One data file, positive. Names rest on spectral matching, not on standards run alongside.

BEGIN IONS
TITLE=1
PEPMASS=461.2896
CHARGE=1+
85.0655 12 C5H9O+
195.1380 20 C12H19O2+
249.1476 38 C15H21O3+
301.1788 36 C19H25O3+
371.2206 100 C23H31O4+ (loss of C4H10O2)
385.2378 22 C24H33O4+ (loss of C3H8O2)
407.2573 20 C27H35O3+ (loss of 3 H2O)
425.2674 38 C27H37O4+ (loss of 2 H2O)
443.2781 97 C27H39O5+ (loss of H2O)
461.2875 41 C27H41O6+ precursor
END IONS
Composition C27H41O6+; not identified further. Class: Steroids and steroid derivatives. (p = 1.00). RT = 241 s

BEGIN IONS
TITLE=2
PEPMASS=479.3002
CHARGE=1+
69.0704 13 C5H9+
115.0753 20 C6H11O2+
195.1373 32 C12H19O2+
249.1480 58 C15H21O3+
301.1790 100 C19H25O3+
329.2100 17 C21H29O3+
347.0752 28
425.2681 32 C27H37O4+ (loss of 3 H2O)
443.2776 60 C27H39O5+ (loss of 2 H2O)
461.2899 21 C27H41O6+ (loss of H2O)
END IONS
Composition C27H43O7+; not identified further. Class: Steroids and steroid derivatives. (p = 1.00). RT = 241 s

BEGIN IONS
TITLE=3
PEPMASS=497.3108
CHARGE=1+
85.0650 31 C5H9O+
113.0599 22 C6H9O2+
123.0805 21 C8H11O+
249.1478 46 C15H21O3+
371.2213 63
385.2359 27 C24H33O4+
407.2578 31 C27H35O3+ (loss of H10O5)
425.2678 61 C27H37O4+ (loss of H8O4)
443.2780 100 C27H39O5+ (loss of 3 H2O)
461.2878 35 C27H41O6+ (loss of 2 H2O)
END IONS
Composition C27H45O8+; not identified further. Class: Steroids and steroid derivatives. (p = 1.00). RT = 241 s

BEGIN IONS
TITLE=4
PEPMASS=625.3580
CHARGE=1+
81.0703 8 C6H9+
99.0807 20 C6H11O+
283.1697 7 C19H23O2+
301.1792 100 C19H25O3+
329.2105 8 C21H29O3+
331.2260 5
353.2113 7
409.2733 24
427.2834 47 C27H39O4+
445.2954 11 C27H41O5+
END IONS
Level 2: C33H54O12 | [M+H-H2O]+ | CC(C)(CCC(O)C(C)(O)C1CCC2(O)C3=CC(=O)C4CC(O)C(O)CC4(C)C3CCC12C)OC1OC(CO)C(O)C(O)C1O Isomers are not excluded. Belongs to Steroids and steroid derivatives. RT = 248 s

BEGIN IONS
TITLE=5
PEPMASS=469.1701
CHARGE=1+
123.0441 17 C7H7O2+
155.0701 35 C8H11O3+
167.0701 8 C9H11O3+
181.0491 11 C9H9O4+
183.0649 100 C9H11O4+
195.0658 5 C10H11O4+
208.0727 9
209.0795 5
225.0752 14 C11H13O5+
226.0834 6
END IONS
Composition C22H29O11+; not identified further. (p = 0.98). RT = 249 s

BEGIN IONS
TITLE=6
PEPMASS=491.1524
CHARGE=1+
205.0468 100 C9H10NaO4+
217.0472 2
231.0619 3
248.0646 3
266.0755 57 C11H15NaO6+•
267.0836 12 C11H16NaO6+
401.1167 2
461.1409 5 C21H26NaO10+ (loss of CH2O)
491.1512 100 C22H28NaO11+ precursor
END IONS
C22H28NaO11+; most likely C22H28O11 as [M+Na]+. No structure assigned. (p = 0.98). RT = 249 s.
Possible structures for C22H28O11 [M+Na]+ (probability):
- 19% COc1cc(C(=O)C(CO)Oc2c(OC)cc(C(O)C(O)CO)cc2OC)cc(OC)c1O (in silico)
- 81% something else

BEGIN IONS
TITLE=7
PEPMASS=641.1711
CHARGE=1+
85.0290 2
99.0807 3
281.1548 3
317.1740 13 C19H25O4+
347.0755 100 C17H15O8+
407.2564 4
425.2675 7
443.2785 18
461.2865 8
479.2990 5
END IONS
Composition C28H33O17+; not identified further. (p = 0.96). RT = 250 s.
Possible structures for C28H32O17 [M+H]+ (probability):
- 16% COc1c(O)cc2oc(-c3ccc(O)c(O)c3)c(OC)c(=O)c2c1OC1OC(COC2OCC(O)C(O)C2O)C(O)C(O)C1O
- 84% something else

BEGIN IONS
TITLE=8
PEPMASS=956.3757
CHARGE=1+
153.0544 23 C8H9O3+
167.0696 33 C9H11O3+
181.0491 55 C9H9O4+
191.0699 100 C11H11O3+
209.0803 40 C11H13O4+
219.1012 20 C13H15O3+
263.0903 47 C14H15O5+
307.0952 26 C19H15O4+
339.1219 97 C20H19O5+
417.1528 70 C22H25O8+
END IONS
C44H62NO22+; most likely C44H58O22 as [M+NH4]+. No structure assigned. Class: Lignan glycosides. (p = 0.95). RT = 263 s

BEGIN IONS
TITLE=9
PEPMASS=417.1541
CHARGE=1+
167.0700 100 C9H11O3+
173.0594 13 C11H9O2+
181.0492 71 C9H9O4+
191.0701 37 C11H11O3+
205.0853 6 C12H13O3+
233.0805 21 C13H13O4+
235.0959 7 C13H15O4+
329.1012 8 C18H17O6+ (loss of C4H8O2)
387.1436 17 C21H23O7+ (loss of CH2O)
417.1541 39 C22H25O8+ precursor
END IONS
Composition C22H25O8+; not identified further. Class: Furanoid lignans. (p = 1.00) May be an in-source fragment of scan 8. RT = 263 s

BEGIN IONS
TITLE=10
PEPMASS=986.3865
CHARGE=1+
149.0597 10 C9H9O2+
167.0703 12 C9H11O3+
177.0546 15 C10H9O3+
181.0489 18 C9H9O4+
181.0856 17 C10H13O3+
191.0698 32 C11H11O3+
209.0805 100 C11H13O4+
263.0900 16
385.1267 7 C21H21O7+
417.1526 26 C22H25O8+
END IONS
C45H64NO23+; most likely C45H60O23 as [M+NH4]+. No structure assigned. Class: Lignan glycosides. (p = 0.93). RT = 265 s

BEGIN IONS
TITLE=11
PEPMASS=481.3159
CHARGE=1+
69.0704 11 C5H9+
99.0807 15 C6H11O+
125.0960 15 C8H13O+
165.1271 67 C11H17O+
283.1685 11
301.1793 14
371.2208 76
409.2728 18 C27H37O3+ (loss of H8O4)
427.2835 43 C27H39O4+ (loss of 3 H2O)
445.2940 100 C27H41O5+ (loss of 2 H2O)
END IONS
[M+H]+, C27H44O7, CC(C)(O)CCC(O)C(C)(O)C1CCC2(O)C3=CC(=O)C4CC(O)C(O)CC4(C)C3CCC12C, Ecdysterone [level 2] The spectrum does not separate it from CC(C)(O)CCC(O)C(C)(O)C1CCC2(O)C3=C(CCC12C)C1(C)CC(O)C(O)CC1C(=O)C3. Belongs to Lipids and lipid-like molecules > Steroids and steroid derivatives. RT = 267 s

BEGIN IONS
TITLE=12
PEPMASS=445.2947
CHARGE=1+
69.0705 10 C5H9+
81.0703 11 C6H9+
99.0807 21 C6H11O+
165.1271 20 C11H17O+
301.1792 39 C19H25O3+
331.2263 10 C21H31O3+
371.2209 100 C23H31O4+ (loss of C4H10O)
409.2731 16 C27H37O3+ (loss of 2 H2O)
427.2836 49 C27H39O4+ (loss of H2O)
445.2939 87 C27H41O5+ precursor
END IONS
Composition C27H41O5+; not identified further. Class: Steroids and steroid derivatives. (p = 1.00) Co-elutes with scan 11, which gives this ion as a fragment: possibly formed in the source. RT = 267 s

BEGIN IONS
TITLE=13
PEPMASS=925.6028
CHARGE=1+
81.0703 7 C6H9+
99.0807 18 C6H11O+
143.1067 13 C8H15O2+
301.1792 100 C19H25O3+
303.1942 18 C19H27O3+
329.2097 9 C21H29O3+
409.2729 37 C27H37O3+
427.2833 45 C27H39O4+
445.2935 12 C27H41O5+
463.3042 46 C27H43O6+
END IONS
Composition C54H85O12+; not identified further. Class: Steroids and steroid derivatives. (p = 0.98). RT = 267 s.
Possible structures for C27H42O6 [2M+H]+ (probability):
- 19% CC(C)(O)CCC(O)C(C)(O)C1CCC2C3=CC(=O)C4CC(O)C(O)CC4(C)C3=CCC21C
- 9% shidasterone, CC1(C)CCC(C(C)(O)C2CCC3(O)C4=CC(=O)C5CC(O)C(O)CC5(C)C4CCC23C)O1
- 7% CC(C)(O)CCC(O)C(C)(O)C1CCC2(O)C3=CC(=O)C4CC=C(O)CC4(C)C3CCC12C
- 65% something else

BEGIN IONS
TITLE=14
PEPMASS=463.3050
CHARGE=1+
81.0703 15 C6H9+
99.0807 30 C6H11O+
125.0960 9 C8H13O+
143.1065 8 C8H15O2+
283.1688 10
301.1792 100 C19H25O3+
329.2100 11 C21H29O3+
409.2725 27 C27H37O3+ (loss of 3 H2O)
427.2833 18 C27H39O4+ (loss of 2 H2O)
445.2940 12 C27H41O5+ (loss of H2O)
END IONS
Composition C27H43O6+; not identified further. Class: Steroids and steroid derivatives. (p = 1.00). RT = 267 s

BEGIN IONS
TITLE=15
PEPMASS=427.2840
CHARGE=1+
69.0705 38 C5H9+
97.0650 19 C6H9O+
283.1686 20 C19H23O2+
301.1790 25 C19H25O3+
313.2152 18 C21H29O2+
331.2260 31 C21H31O3+ (loss of C6H8O)
335.1998 13
353.2103 25 C23H29O3+ (loss of C4H10O)
409.2728 52 C27H37O3+ (loss of H2O)
427.2834 100 C27H39O4+ precursor
END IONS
Composition C27H39O4+; not identified further. Class: Steroids and steroid derivatives. May be an in-source fragment. (p = 0.99) Possibly an in-source product of scan 11. RT = 267 s

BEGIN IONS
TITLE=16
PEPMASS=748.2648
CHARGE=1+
97.0286 100 C5H5O2+
151.0387 44 C8H7O3+
179.0699 5 C10H11O3+
181.0492 13 C9H9O4+
229.0702 5 C10H13O6+
233.0803 6 C13H13O4+
247.0596 49 C13H11O5+
265.0701 46 C13H13O6+
283.0806 13 C13H15O7+
397.1129 5 C18H21O10+
END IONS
C32H46NO19+; most likely C32H42O19 as [M+NH4]+. No structure assigned. Class: Tannins. (p = 0.99). RT = 269 s

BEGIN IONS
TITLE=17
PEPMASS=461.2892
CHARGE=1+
81.0704 10 C6H9+
99.0807 22 C6H11O+
309.1844 5
311.1995 5 C21H27O2+
327.1942 5 C21H27O3+
345.2050 5 C21H29O4+
407.2575 11 C27H35O3+ (loss of 3 H2O)
425.2687 11 C27H37O4+ (loss of 2 H2O)
443.2783 23 C27H39O5+ (loss of H2O)
461.2889 100 C27H41O6+ precursor
END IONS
Composition C27H41O6+; not identified further. Class: Steroids and steroid derivatives. (p = 1.00). RT = 269 s

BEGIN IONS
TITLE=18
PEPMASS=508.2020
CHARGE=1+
85.0288 47 C4H5O2+
97.0286 18 C5H5O2+
103.0391 66 C4H7O3+
127.0389 100 C6H7O3+
145.0493 85 C6H9O4+
163.0598 36 C6H11O5+
185.0805 55 C9H13O4+
197.0804 31 C10H13O4+
227.0908 19 C11H15O5+
293.1012 80
END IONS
C21H34NO13+; most likely C21H30O13 as [M+NH4]+. No structure assigned. (p = 0.99). RT = 270 s.
Possible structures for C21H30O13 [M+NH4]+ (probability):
- 11% COc1cc(OC2OC(COC(=O)CC(C)(O)CC(=O)O)C(O)C(O)C2O)cc(OC)c1OC (in silico)
- 89% something else

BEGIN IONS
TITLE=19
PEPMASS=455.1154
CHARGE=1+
184.0725 7 C9H12O4+•
197.0806 13 C10H13O4+
206.0548 22 C9H11NaO4+•
207.0620 19 C9H12NaO4+
211.0592 4 C10H11O5+
271.0422 4 C9H12NaO8+
293.1011 48 C15H17O6+
369.1141 8 C15H22NaO9+ (loss of C3H2O3)
411.1251 58 C17H24NaO10+ (loss of CO2)
455.1152 100 C18H24NaO12+ precursor
END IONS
C18H24NaO12+; most likely C18H24O12 as [M+Na]+. No structure assigned. Class: Organooxygen compounds. (p = 0.98). RT = 272 s.
Possible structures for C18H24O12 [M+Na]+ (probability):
- 18% COc1cc(OC2OC(COC(=O)CC(=O)O)C(O)C(O)C2O)cc(OC)c1OC (in silico)
- 5% COc1cc(OC)c(OC2OC(COC(=O)CC(=O)O)C(O)C(O)C2O)c(OC)c1 (in silico)
- 77% something else

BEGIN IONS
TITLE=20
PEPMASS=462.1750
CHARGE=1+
85.0288 5 C4H5O2+
121.0648 11 C8H9O+
127.0387 2
138.0911 8 C8H12NO+
163.0386 94 C9H7O3+
300.1223 100 C17H18NO4+
462.1748 16 C23H28NO9+ precursor
END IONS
C23H28NO9+; most likely C23H27NO9 as [M+H]+. No structure assigned. Class: Organooxygen compounds. (p = 0.99). RT = 275 s.
Possible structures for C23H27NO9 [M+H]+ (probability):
- 9% O=C(C=Cc1ccc(O)c(O)c1)NCCc1ccc(OC2OC(CO)C(O)C(O)C2O)cc1 (in silico)
- 8% O=C(C=Cc1ccc(O)c(OC2OC(CO)C(O)C(O)C2O)c1)NCCc1ccc(O)cc1 (in silico)
- 83% something else

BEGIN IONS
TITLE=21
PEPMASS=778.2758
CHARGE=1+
97.0286 100 C5H5O2+
151.0385 52 C8H7O3+
181.0489 14 C9H9O4+
185.0806 39 C9H13O4+
209.0798 16 C11H13O4+
227.0914 11 C11H15O5+
247.0595 40 C13H11O5+
263.0909 12 C14H15O5+
265.0700 51 C13H13O6+
283.0799 11 C13H15O7+
END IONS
C33H48NO20+; most likely C33H44O20 as [M+NH4]+. No structure assigned. Class: Tannins. (p = 0.90). RT = 276 s

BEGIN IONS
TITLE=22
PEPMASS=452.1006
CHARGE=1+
121.0647 65 C8H9O+
138.0911 59 C8H12NO+
159.0438 18 C10H7O2+
161.0230 22 C9H5O3+
162.0308 38 C9H6O3+•
163.0386 100 C9H7O3+
205.0491 26 C11H9O4+
269.0108 21 C11H9O6S+
406.0944 30 C19H20NO7S+ (loss of CH2O2)
452.0999 42 C20H22NO9S+ precursor
END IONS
Tentative composition C20H22NO9S+. (p = 0.68). RT = 277 s

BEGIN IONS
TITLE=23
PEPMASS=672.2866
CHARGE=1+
115.0391 8 C5H7O3+
137.0594 16 C8H9O2+
163.0750 59 C10H11O2+
177.0908 100 C11H13O2+
219.1018 30 C13H15O3+
221.1168 38 C13H17O3+
287.1284 12 C17H19O4+
313.1416 8
331.1529 42 C19H23O5+
343.1508 10
END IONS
C31H46NO15+; most likely C31H42O15 as [M+NH4]+. No structure assigned. Class: 2-arylbenzofuran flavonoids. (p = 0.97). RT = 279 s.
Possible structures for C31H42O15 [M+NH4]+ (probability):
- 8% COc1cc(C2Oc3c(OC)cc(CCCO)cc3C2COC2OC(COC3OCC(O)(CO)C3O)C(O)C(O)C2O)ccc1O
- 5% COc1cc(C2Oc3c(OC)cc(CCCO)cc3C2COC2OC(COC3OCC(O)C(O)C3O)C(O)C(O)C2O)ccc1O (in silico)
- 87% something else

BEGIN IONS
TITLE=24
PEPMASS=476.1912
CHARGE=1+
85.0290 4 C4H5O2+
121.0644 6 C8H9O+
145.0288 4
177.0543 78 C10H9O3+
250.0798 6
251.0850 8 C20H11+
314.1379 100 C18H20NO4+
END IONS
C24H30NO9+; most likely C24H29NO9 as [M+H]+. No structure assigned. Class: Organooxygen compounds. (p = 0.99). RT = 279 s.
Possible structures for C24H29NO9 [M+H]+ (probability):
- 47% COc1cc(C=CC(=O)NCCc2ccc(O)cc2)ccc1OC1OC(CO)C(O)C(O)C1O
- 30% N-feruloyl tyramine-4-O-glucoside, COc1cc(C=CC(=O)NCCc2ccc(OC3OC(CO)C(O)C(O)C3O)cc2)ccc1O
- 23% something else

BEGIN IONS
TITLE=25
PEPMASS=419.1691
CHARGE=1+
167.0700 86 C9H11O3+
177.0541 35 C10H9O3+
181.0490 61 C9H9O4+
183.0647 35 C9H11O4+
191.0700 84 C11H11O3+
205.0853 34 C12H13O3+
209.0806 51 C11H13O4+
249.1115 100 C14H17O4+
369.1328 31 C21H21O6+ (loss of CH6O2)
401.1584 46 C22H25O7+ (loss of H2O)
END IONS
Composition C22H27O8+; not identified further. (p = 1.00). RT = 282 s.
Possible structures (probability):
- 15% syringaresinol, COc1cc(C2OCC3C(c4cc(OC)c(O)c(OC)c4)OCC23)cc(OC)c1O as [M+H]+
- 5% COc1cc(C2OC(c3cc(OC)c(O)c(OC)c3)C(CO)C2CO)cc(OC)c1O as [M+H-H2O]+
- 80% something else

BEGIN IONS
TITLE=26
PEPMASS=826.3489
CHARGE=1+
167.0698 31 C9H11O3+
181.0493 17 C9H9O4+
191.0699 100 C11H11O3+
209.0806 55 C11H13O4+
247.0972 14 C14H15O4+
330.1082 20
383.1483 67 C22H23O6+
401.1582 38 C22H25O7+
419.1702 26 C22H27O8+
427.1740 28 C24H27O7+
END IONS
C39H56NO18+; most likely C39H52O18 as [M+NH4]+. No structure assigned. (p = 0.93). RT = 282 s

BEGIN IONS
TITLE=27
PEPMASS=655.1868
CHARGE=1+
85.0287 8 C4H5O2+
137.0599 5 C8H9O2+
177.0543 18 C10H9O3+
179.0692 13 C10H11O3+
207.0648 17 C11H11O4+
347.0757 100 C17H15O8+
361.0904 8 C18H17O8+
440.8614 5
493.2022 7
648.8671 5
END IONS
Composition C29H35O17+; not identified further. Class: Flavonoids. (p = 1.00). RT = 283 s

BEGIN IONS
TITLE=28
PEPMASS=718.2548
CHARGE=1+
97.0286 100 C5H5O2+
151.0387 35 C8H7O3+
181.0493 11 C9H9O4+
193.0482 3
229.0707 6 C10H13O6+
247.0597 42 C13H11O5+
265.0702 48 C13H13O6+
283.0810 12 C13H15O7+
396.6958 3
415.1232 3
END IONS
C31H44NO18+; most likely C31H40O18 as [M+NH4]+. No structure assigned. Class: Tannins. (p = 0.99). RT = 285 s

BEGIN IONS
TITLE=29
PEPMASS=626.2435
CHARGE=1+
127.0389 19 C6H7O3+
137.0594 21 C8H9O2+
145.0491 17 C6H9O4+
151.0747 28 C9H11O2+
189.0907 15 C12H13O2+
219.1012 58 C13H15O3+
287.1278 32 C17H19O4+
313.1412 30
331.1535 100 C19H23O5+
343.1537 13 C20H23O5+
END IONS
C29H40NO14+; most likely C29H36O14 as [M+NH4]+. No structure assigned. (p = 0.92). RT = 286 s.
Possible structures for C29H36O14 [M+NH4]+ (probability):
- 21% COc1cc(C2Oc3c(OC)cc(CCCO)cc3C2COC2OC(COC(=O)CC(=O)O)C(O)C(O)C2O)ccc1O (in silico)
- 79% something else

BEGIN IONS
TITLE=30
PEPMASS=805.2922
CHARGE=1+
97.0287 27 C5H5O2+
167.0333 40 C8H7O4+
167.0701 51 C9H11O3+
181.0495 40 C9H9O4+
207.0648 73 C11H11O4+
208.0677 27
357.1315 21
385.1274 100 C21H21O7+
417.1534 28 C22H25O8+
643.2382 44 C33H39O13+
END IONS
Composition C39H49O18+; not identified further. Class: Lignan glycosides. (p = 0.94). RT = 287 s

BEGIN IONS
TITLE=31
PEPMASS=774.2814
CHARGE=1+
97.0286 32 C5H5O2+
167.0336 56 C8H7O4+
177.0543 100 C10H9O3+
179.0700 4
189.0905 4
227.0699 3
245.0802 15 C14H13O4+
273.0750 5 C15H13O5+
291.0857 52 C15H15O6+
309.0970 9 C15H17O7+
END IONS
C34H48NO19+; most likely C34H44O19 as [M+NH4]+. No structure assigned. (p = 0.99). RT = 291 s

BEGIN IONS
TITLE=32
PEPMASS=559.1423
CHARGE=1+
63.0808 2
112.0736 2
177.0542 17 C10H9O3+
221.0418 4 C9H10NaO5+
264.1336 3
273.8988 3
283.1571 3
361.0886 36 C16H18NaO8+
455.8055 3
559.1409 100 C25H28NaO13+ precursor
END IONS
Composition C25H28NaO13+; not identified further. (p = 0.91). RT = 292 s.
Possible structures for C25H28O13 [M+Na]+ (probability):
- 10% COc1cc(C(=O)OCC2OC3c4c(cc(OC)c(OC)c4OC)C(=O)OC3C(O)C2O)cc(OC)c1O
- 5% COc1cc(C(=O)OC2CC(C(=O)O)CC(O)C2OC(=O)c2cc(OC)c(O)c(OC)c2)cc(OC)c1O (in silico)
- 85% something else

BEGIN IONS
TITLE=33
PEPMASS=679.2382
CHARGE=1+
137.0596 24 C8H9O2+
145.0282 9 C9H5O2+
161.0594 6 C10H9O2+
175.0750 10 C11H11O2+
177.0543 100 C10H9O3+
279.1024 5
291.1002 5
311.1270 12 C19H19O4+
321.0963 6 C16H17O7+
323.1259 7
END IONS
Composition C36H39O13+; not identified further. (p = 0.98). RT = 293 s

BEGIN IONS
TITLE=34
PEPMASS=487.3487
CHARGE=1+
70.0657 3 C4H8N+
115.0868 3 C5H11N2O+
116.0708 3 C5H10NO2+
158.0921 9 C6H12N3O2+
175.1188 6 C6H15N4O2+
352.2220 4
369.2488 16 C18H33N4O4+
451.3265 7 C24H43N4O4+ (loss of 2 H2O)
469.3376 15 C24H45N4O5+ (loss of H2O)
487.3482 100 C24H47N4O6+ precursor
END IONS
C24H47N4O6+; most likely C24H46N4O6 as [M+H]+. No structure assigned. Class: Carboxylic acids and derivatives. (p = 0.97). RT = 293 s

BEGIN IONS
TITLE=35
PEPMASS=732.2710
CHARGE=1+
97.0287 85 C5H5O2+
177.0540 6 C10H9O3+
181.0493 76 C9H9O4+
211.0596 100 C10H11O5+
229.0703 6 C10H13O6+
249.0747 11 C13H13O5+
277.0699 71 C14H13O6+
295.0804 44 C14H15O7+
313.0908 18 C14H17O8+
394.0016 4
END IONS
C32H46NO18+; most likely C32H42O18 as [M+NH4]+. No structure assigned. Class: Tannins. (p = 0.99). RT = 297 s

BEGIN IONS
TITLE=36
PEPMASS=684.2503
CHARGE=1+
85.0288 13 C4H5O2+
127.0388 17 C6H7O3+
167.0700 30 C9H11O3+
173.0601 17 C11H9O2+
205.0854 100 C12H13O3+
217.0856 21 C13H13O3+
235.0958 22 C13H15O4+
265.1074 32 C14H17O5+
383.1487 16 C22H23O6+
401.1593 12 C22H25O7+
END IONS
C31H42NO16+; most likely C31H38O16 as [M+NH4]+. No structure assigned. Class: Lignan glycosides. (p = 0.98). RT = 297 s.
Possible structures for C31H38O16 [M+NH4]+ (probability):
- 22% COc1cc(C2OCC3C(c4cc(OC)c(OC5OC(COC(=O)CC(=O)O)C(O)C(O)C5O)c(OC)c4)OCC23)cc(OC)c1O (in silico)
- 78% something else

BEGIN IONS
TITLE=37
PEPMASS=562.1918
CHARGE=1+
121.0646 6 C8H9O+
127.0388 3
138.0912 3
145.0280 6 C9H5O2+
177.0543 100 C10H9O3+
314.1379 34 C18H20NO4+
386.1432 16 C17H24NO9+
END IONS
Composition C27H32NO12+; not identified further. Class: Organooxygen compounds. (p = 1.00). RT = 298 s

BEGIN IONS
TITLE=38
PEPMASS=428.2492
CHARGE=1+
69.0342 16 C4H5O+
85.0288 52 C4H5O2+
87.0444 31 C4H7O2+
97.0286 42 C5H5O2+
115.0391 88 C5H7O3+
118.0863 10
127.0390 23 C6H7O3+
133.0495 100 C5H9O4+
145.0493 55 C6H9O4+
163.0600 24 C6H11O5+
END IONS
C18H38NO10+; most likely C18H34O10 as [M+NH4]+. No structure assigned. Class: Fatty Acyls. (p = 0.96). RT = 299 s

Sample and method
Organism or sample type: Atriplex canescens
Instrument: Orbitrap Fusion
Material: stem
Setting: botanical garden, adult live plants
Project: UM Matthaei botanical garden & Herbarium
Keywords: Plant peptides
